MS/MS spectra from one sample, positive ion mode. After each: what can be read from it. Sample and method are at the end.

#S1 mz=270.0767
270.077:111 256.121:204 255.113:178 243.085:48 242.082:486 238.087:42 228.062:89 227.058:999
Likely formula C15H11NO4 ([M+H]+, ion C15H12NO4+). (p = 0.95). RT 727 s.
Ranked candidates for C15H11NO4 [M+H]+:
- 15% 2-methoxy-5-methyl-10H-acridine-1,4,9-trione, COC1=CC(=O)c2[nH]c3c(C)cccc3c(=O)c2C1=O
- 85% something else
Annotated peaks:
- m/z 227.058 C13H9NO3+•
- m/z 242.082 C14H12NO3+
- m/z 270.077 precursor

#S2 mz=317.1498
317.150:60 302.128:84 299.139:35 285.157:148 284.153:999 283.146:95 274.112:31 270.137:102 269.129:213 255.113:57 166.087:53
Ion C17H21N2O4+; neutral C17H20N2O4, RDBE 9; structure open. RT 726 s.
Annotated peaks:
- m/z 166.087 C9H12NO2+
- m/z 255.113 C15H15N2O2+
- m/z 269.129 C16H17N2O2+
- m/z 270.137 C16H18N2O2+•
- m/z 317.150 precursor

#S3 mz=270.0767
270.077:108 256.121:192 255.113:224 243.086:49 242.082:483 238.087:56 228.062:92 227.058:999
Likely formula C15H11NO4 ([M+H]+, ion C15H12NO4+). (p = 0.95). RT 727 s.
Ranked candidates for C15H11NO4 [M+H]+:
- 15% 2-methoxy-5-methyl-10H-acridine-1,4,9-trione, COC1=CC(=O)c2[nH]c3c(C)cccc3c(=O)c2C1=O
- 85% something else
Annotated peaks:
- m/z 227.058 C13H9NO3+•
- m/z 242.082 C14H12NO3+
- m/z 270.077 precursor

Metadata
Source given for the study: environmental samples
Study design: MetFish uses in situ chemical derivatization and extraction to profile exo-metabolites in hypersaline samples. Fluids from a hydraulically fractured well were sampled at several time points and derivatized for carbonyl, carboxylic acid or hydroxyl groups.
Sample metadata: method: hydroxyl derivatization
Study: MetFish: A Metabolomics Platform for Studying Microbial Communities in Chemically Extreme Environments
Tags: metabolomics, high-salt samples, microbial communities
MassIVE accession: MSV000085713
